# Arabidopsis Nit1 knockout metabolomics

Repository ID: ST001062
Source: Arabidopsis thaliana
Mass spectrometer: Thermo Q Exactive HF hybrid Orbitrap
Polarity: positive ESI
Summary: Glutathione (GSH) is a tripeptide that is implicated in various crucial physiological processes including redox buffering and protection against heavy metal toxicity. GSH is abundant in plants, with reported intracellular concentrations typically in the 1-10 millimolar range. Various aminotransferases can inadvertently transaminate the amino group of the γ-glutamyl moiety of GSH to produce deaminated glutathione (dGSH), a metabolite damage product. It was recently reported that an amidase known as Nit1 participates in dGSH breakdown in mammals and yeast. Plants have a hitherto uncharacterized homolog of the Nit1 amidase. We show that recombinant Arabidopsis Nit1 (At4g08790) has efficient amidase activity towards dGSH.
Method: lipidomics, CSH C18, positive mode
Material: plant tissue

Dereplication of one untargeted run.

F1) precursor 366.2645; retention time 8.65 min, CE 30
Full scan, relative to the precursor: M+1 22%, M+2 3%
{[88.0761, 5][C4H10NO+] [88.1122, 100][C5H14N+] [132.0466, 1] [154.8595, 1] [214.8140, 1] [304.2209, 2]}
Ion formula probably C21H36NO4+. (p = 0.76)

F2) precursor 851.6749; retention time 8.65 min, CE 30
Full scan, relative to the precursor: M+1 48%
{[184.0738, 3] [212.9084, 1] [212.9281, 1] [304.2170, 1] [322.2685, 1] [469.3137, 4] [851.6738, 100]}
Unknown.

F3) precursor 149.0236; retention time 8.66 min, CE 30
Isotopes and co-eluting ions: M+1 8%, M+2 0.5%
{[92.1077, 1] [93.0333, 3][C6H5O+ (C2O2 lost)] [111.0445, 1] [114.0176, 1] [121.0285, 23][C7H5O2+ (CO lost)] [121.0395, 7] [149.0235, 100][precursor]}
Ion formula C8H5O3+; adduct and structure open. (p = 1.00)

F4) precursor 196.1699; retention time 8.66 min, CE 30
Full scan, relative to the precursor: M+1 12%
{[81.0701, 1][C6H9+ (C6H13NO lost)] [84.0443, 1][C4H6NO+ (C8H16 lost)] [95.0857, 1][C7H11+ (C5H11NO lost)] [196.1698, 100][precursor]}
Ion formula C12H22NO+; adduct and structure open. (p = 1.00)

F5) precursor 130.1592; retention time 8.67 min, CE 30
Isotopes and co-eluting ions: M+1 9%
{[74.0965, 10][C4H12N+ (C4H8 lost)] [84.1098, 1] [88.1122, 56][C5H14N+ (C3H6 lost)] [114.1163, 1] [130.1592, 100][precursor]}
Ion formula C8H20N+; adduct and structure open. (p = 1.00)

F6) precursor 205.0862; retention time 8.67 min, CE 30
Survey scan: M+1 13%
{[121.0287, 2] [149.0235, 100][C8H5O3+ (C4H8 lost)]}
Ion formula C12H13O3+; adduct and structure open. (p = 0.97)

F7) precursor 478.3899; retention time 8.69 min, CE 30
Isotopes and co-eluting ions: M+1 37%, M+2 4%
{[74.0859, 1] [88.1122, 100][C5H14N+] [95.0853, 1] [151.0751, 1] [218.8667, 1] [219.1566, 1] [462.4090, 1]}
Ion formula probably C29H52NO4+. Class: Steroids and steroid derivatives. (p = 0.88)

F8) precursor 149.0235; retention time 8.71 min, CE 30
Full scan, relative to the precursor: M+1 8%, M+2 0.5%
{[83.0586, 1] [93.0338, 1][C6H5O+ (C2O2 lost)] [111.0443, 1] [121.0284, 26][C7H5O2+ (CO lost)] [121.0394, 5] [129.9714, 1] [149.0235, 100][precursor]}
Ion formula C8H5O3+; adduct and structure open. (p = 1.00)

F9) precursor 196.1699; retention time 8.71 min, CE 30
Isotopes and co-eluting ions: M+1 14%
{[81.0699, 1][C6H9+ (C6H13NO lost)] [84.0444, 1][C4H6NO+ (C8H16 lost)] [95.0856, 1][C7H11+ (C5H11NO lost)] [196.1698, 100][precursor]}
Ion formula C12H22NO+; adduct and structure open. (p = 1.00)

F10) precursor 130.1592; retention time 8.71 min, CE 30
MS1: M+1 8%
{[74.0966, 11][C4H12N+ (C4H8 lost)] [86.0964, 1] [88.1122, 50][C5H14N+ (C3H6 lost)] [130.1592, 100][precursor]}
Ion formula C8H20N+; adduct and structure open. (p = 1.00)

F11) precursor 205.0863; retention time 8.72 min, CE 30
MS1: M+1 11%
{[121.0287, 2] [149.0234, 100][C8H5O3+ (C4H8 lost)]}
Ion formula C12H13O3+; adduct and structure open. (p = 0.96)

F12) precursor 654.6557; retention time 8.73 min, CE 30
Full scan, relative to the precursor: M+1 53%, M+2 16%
{[71.0856, 14][C5H11+] [81.0700, 100][C6H9+] [83.0856, 15][C6H11+] [93.0700, 24][C7H9+] [95.0857, 74][C7H11+] [97.1012, 20][C7H13+] [105.0700, 14][C8H9+] [107.0856, 29][C8H11+] [109.1013, 55][C8H13+] [111.1170, 19][C8H15+] [119.0858, 19][C9H11+] [121.1013, 49] [123.1169, 23][C9H15+] [135.1168, 27][C10H15+] [147.1171, 15][C11H15+] [149.1327, 37][C11H17+] [161.1326, 15][C12H17+] [163.1483, 22][C12H19+]}
Ion formula probably C45H84NO+. (p = 0.76).
Ranked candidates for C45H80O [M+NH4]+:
CC(=CCO)CCC=C(C)CCC=C(C)CCC=C(C)CCC=C(C)CCC=C(C)CCCC(C)CCCC(C)CCCC(C)C, p=0.14
CCCCCCCCC=CCCCCCCCCCC(C)CCCC(C)C1CCC2C3CC=C4CC(O)CCC4(C)C3CCC12C, p=0.12
not listed, p=0.74

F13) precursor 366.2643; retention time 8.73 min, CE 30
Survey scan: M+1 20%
{[88.0757, 2] [88.1122, 100][C5H14N+] [109.9044, 1] [216.7659, 2] [239.8981, 1] [257.2122, 1]}
Ion formula probably C21H36NO4+. (p = 0.74)

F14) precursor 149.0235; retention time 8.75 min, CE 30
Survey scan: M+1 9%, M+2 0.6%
{[93.0334, 2][C6H5O+ (C2O2 lost)] [111.0438, 1] [121.0285, 23][C7H5O2+ (CO lost)] [121.0394, 5] [149.0235, 100][precursor]}
Ion formula C8H5O3+; adduct and structure open. (p = 1.00)

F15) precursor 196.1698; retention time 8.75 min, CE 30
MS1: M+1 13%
{[81.0700, 1][C6H9+ (C6H13NO lost)] [84.0447, 1][C4H6NO+ (C8H16 lost)] [95.0855, 1][C7H11+ (C5H11NO lost)] [196.1698, 100][precursor]}
Ion formula C12H22NO+; adduct and structure open. (p = 1.00)

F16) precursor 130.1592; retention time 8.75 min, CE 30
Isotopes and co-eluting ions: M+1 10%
{[74.0966, 11][C4H12N+ (C4H8 lost)] [86.0967, 1] [88.1123, 52][C5H14N+ (C3H6 lost)] [123.9127, 1] [130.1592, 100][precursor]}
Ion formula C8H20N+; adduct and structure open. (p = 1.00)

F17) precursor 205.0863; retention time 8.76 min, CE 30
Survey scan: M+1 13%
{[121.0286, 2] [149.0235, 100][C8H5O3+ (C4H8 lost)]}
Ion formula C12H13O3+; adduct and structure open. Possibly formed in the source. (p = 0.96)

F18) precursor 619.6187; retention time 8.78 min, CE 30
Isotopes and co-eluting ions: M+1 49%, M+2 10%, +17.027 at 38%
{[81.0700, 80][C6H9+] [83.0856, 16][C6H11+] [93.0701, 16][C7H9+] [95.0856, 68][C7H11+] [97.1013, 18][C7H13+] [107.0856, 26][C8H11+] [109.1013, 44][C8H13+] [119.0857, 17][C9H11+] [121.1013, 36] [123.1170, 25][C9H15+] [135.1169, 25][C10H15+] [147.1168, 16][C11H15+] [149.1327, 35][C11H17+] [159.1169, 18][C12H15+] [161.1326, 22][C12H17+] [163.1482, 21][C12H19+] [189.1641, 19][C14H21+] [619.6183, 100][precursor]}
Formula only (level 4): ion C45H79+; adduct uncertain.

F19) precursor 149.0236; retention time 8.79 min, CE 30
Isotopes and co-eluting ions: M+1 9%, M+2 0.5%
{[93.0335, 3][C6H5O+ (C2O2 lost)] [111.0441, 2] [121.0288, 24][C7H5O2+ (CO lost)] [121.0394, 5] [144.1779, 1] [149.0236, 100][precursor]}
Ion formula C8H5O3+; adduct and structure open. (p = 1.00)

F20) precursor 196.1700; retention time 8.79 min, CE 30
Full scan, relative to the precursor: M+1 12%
{[81.0701, 1][C6H9+ (C6H13NO lost)] [84.0445, 1][C4H6NO+ (C8H16 lost)] [95.0856, 1][C7H11+ (C5H11NO lost)] [196.1699, 100][precursor]}
Ion formula C12H22NO+; adduct and structure open. (p = 1.00)

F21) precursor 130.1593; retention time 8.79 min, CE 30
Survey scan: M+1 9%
{[74.0965, 13][C4H12N+ (C4H8 lost)] [88.1122, 56][C5H14N+ (C3H6 lost)] [130.1592, 100][precursor]}
Ion formula C8H20N+; adduct and structure open. (p = 1.00)

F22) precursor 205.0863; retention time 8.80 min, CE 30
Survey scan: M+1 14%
{[121.0288, 2] [149.0235, 100][C8H5O3+ (C4H8 lost)]}
Ion formula C12H13O3+; adduct and structure open. Possibly formed in the source. (p = 0.96)

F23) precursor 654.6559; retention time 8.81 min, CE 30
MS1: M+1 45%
{[71.0857, 15][C5H11+] [79.0543, 13][C6H7+] [81.0700, 100][C6H9+] [83.0857, 21][C6H11+] [85.1012, 13][C6H13+] [93.0701, 23][C7H9+] [95.0857, 77][C7H11+] [97.1014, 23][C7H13+] [107.0856, 30][C8H11+] [109.1014, 56][C8H13+] [111.1168, 13][C8H15+] [119.0856, 18][C9H11+] [121.1012, 45] [123.1168, 19][C9H15+] [135.1169, 23][C10H15+] [149.1328, 36][C11H17+] [161.1330, 19][C12H17+] [163.1486, 18][C12H19+]}
Ion formula probably C45H84NO+. (p = 0.76).
Ranked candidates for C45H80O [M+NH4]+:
CC(=CCO)CCC=C(C)CCC=C(C)CCC=C(C)CCC=C(C)CCC=C(C)CCCC(C)CCCC(C)CCCC(C)C, p=0.14
CCCCCCCCC=CCCCCCCCCCC(C)CCCC(C)C1CCC2C3CC=C4CC(O)CCC4(C)C3CCC12C, p=0.12
not listed, p=0.74

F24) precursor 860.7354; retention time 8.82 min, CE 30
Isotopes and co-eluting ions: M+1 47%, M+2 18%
{[71.0856, 6][C5H11+] [81.0700, 10][C6H9+] [83.0856, 6][C6H11+] [85.1013, 6][C6H13+] [95.0857, 12][C7H11+] [97.1015, 6][C7H13+] [109.1014, 10][C8H13+] [121.1015, 6] [123.1171, 7][C9H15+] [135.1169, 13][C10H15+] [147.1171, 20][C11H15+] [149.1326, 9][C11H17+] [161.1328, 18][C12H17+] [175.1483, 9][C13H19+] [189.1646, 6][C14H21+] [257.2257, 6][C19H29+] [397.3834, 100][C29H49+] [429.3203, 7][C24H45O6+]}
[M+NH4]+ of C53H94O7: CCCCCCCCCCCCCCCCCC(=O)OCC1OC(OC2CCC3(C)C(=CCC4C3CCC3(C)C(C(C)CCC(CC)C(C)C)CCC43)C2)C(O)C(O)C1O, or an isomer much like it. (p = 0.92)

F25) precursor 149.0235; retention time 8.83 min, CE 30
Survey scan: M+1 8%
{[93.0333, 3][C6H5O+ (C2O2 lost)] [111.0447, 1] [121.0288, 25][C7H5O2+ (CO lost)] [121.0395, 5] [149.0235, 100][precursor]}
Ion formula C8H5O3+; adduct and structure open. (p = 1.00)

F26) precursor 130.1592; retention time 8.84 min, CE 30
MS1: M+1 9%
{[74.0966, 11][C4H12N+ (C4H8 lost)] [88.1122, 54][C5H14N+ (C3H6 lost)] [125.1169, 1] [130.1592, 100][precursor]}
Ion formula C8H20N+; adduct and structure open. (p = 1.00)

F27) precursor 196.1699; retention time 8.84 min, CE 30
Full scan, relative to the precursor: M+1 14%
{[81.0699, 1][C6H9+ (C6H13NO lost)] [84.0446, 1][C4H6NO+ (C8H16 lost)] [95.0856, 1][C7H11+ (C5H11NO lost)] [196.1698, 100][precursor]}
Ion formula C12H22NO+; adduct and structure open. (p = 1.00)

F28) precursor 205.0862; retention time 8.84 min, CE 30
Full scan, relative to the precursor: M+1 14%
{[121.0288, 2] [149.0235, 100][C8H5O3+ (C4H8 lost)]}
Ion formula C12H13O3+; adduct and structure open. Possibly formed in the source. (p = 0.97)

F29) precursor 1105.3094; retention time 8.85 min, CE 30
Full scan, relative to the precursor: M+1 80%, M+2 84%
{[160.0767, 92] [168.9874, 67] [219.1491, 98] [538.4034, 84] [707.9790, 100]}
Unassigned.
